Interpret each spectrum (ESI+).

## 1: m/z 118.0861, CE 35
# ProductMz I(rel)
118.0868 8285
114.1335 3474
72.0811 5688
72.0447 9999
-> The ion is C5H12NO2+. Elutes at 0.8 min.

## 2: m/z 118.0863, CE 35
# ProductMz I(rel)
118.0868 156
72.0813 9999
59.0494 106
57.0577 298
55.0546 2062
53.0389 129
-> Peaks explained: 72.0813 C4H10N+, 55.0546 C4H7+. The ion is C5H12NO2+. Elutes at 1.1 min.

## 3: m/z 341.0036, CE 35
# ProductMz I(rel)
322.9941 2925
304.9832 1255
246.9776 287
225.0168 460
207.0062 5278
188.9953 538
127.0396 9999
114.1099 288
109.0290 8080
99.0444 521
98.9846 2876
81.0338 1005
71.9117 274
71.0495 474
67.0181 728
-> Ion C6H15O12P2+, likely [M+H]+ of C6H14O12P2; structure open. Elutes at 1.0 min.
Structure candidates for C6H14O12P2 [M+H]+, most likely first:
  1,6-di-O-phosphono-fructose, O=C(COP(=O)(O)O)C(O)C(O)C(O)COP(=O)(O)O, p=0.16
  Fosfructose, O=P(O)(O)OCC1OC(O)(COP(=O)(O)O)C(O)C1O, p=0.14
  1D-Myo-inositol 1,3-bisphosphate, O=P(O)(O)OC1C(O)C(O)C(O)C(OP(=O)(O)O)C1O, p=0.09
  Glucose-1,6-diphosphate, O=P(O)(O)OCC1OC(OP(=O)(O)O)C(O)C(O)C1O, p=0.07
  O=P(O)(O)OCC1OC(O)C(OP(=O)(O)O)C(O)C1O (in silico), p=0.04
  not listed, p=0.50

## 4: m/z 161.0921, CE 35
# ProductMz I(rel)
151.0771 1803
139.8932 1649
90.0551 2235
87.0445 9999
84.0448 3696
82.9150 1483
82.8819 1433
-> Fragment formulas: 90.0551 C3H8NO2+, 87.0445 C4H7O2+, 84.0448 C4H6NO+. The ion is C6H13N2O3+. Elutes at 0.9 min.

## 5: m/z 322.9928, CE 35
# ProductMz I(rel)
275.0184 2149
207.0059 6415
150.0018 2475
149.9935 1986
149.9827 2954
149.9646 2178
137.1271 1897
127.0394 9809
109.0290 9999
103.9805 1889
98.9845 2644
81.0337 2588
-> Assigned ions: 127.0394 C6H7O3+, 109.0290 C6H5O2+, 98.9845 H4O4P+, 81.0337 C5H5O+. The ion is C6H13O11P2+. Class: Organooxygen compounds. Elutes at 1.7 min.
Structure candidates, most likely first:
  Fosfructose, O=P(O)(O)OCC1OC(O)(COP(=O)(O)O)C(O)C1O as [M+H-H2O]+, p=0.30
  1,6-di-O-phosphono-fructose, O=C(COP(=O)(O)O)C(O)C(O)C(O)COP(=O)(O)O as [M+H-H2O]+, p=0.06
  Glucose-1,6-diphosphate, O=P(O)(O)OCC1OC(OP(=O)(O)O)C(O)C(O)C1O as [M+H-H2O]+, p=0.04
  O=P(O)(O)OCC1OC2(COP(=O)(O)O2)C(O)C1O as [M+H]+, p=0.03
  not listed, p=0.57

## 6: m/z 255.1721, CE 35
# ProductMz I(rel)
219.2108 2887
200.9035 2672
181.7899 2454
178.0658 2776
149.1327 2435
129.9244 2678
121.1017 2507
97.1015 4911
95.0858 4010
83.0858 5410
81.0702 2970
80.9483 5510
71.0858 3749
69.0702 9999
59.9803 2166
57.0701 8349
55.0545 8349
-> Ion C13H28KO2+, likely [M+K]+ of C13H28O2; structure open. Another ion of the same compound would help confirm this. Elutes at 0.7 min.

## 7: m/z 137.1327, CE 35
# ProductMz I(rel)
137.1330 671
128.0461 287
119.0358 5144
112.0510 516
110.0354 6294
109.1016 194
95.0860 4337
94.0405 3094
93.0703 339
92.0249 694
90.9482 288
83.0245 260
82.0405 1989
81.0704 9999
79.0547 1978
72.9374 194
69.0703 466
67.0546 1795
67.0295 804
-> Fragment formulas: 95.0860 C7H11+, 81.0704 C6H9+. The ion is C10H17+. Elutes at 1.7 min.

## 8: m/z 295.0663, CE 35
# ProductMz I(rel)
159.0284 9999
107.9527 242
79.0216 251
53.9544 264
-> The ion is C10H8N8NaO2+. Another ion of the same compound would help confirm this. Elutes at 1.8 min.

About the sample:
Organism: Vibrio cholerae
Instrument: Thermo Fusion Orbitrap
Strain: N16961 background
Material: bacterial cells
Method: rp pos
Title: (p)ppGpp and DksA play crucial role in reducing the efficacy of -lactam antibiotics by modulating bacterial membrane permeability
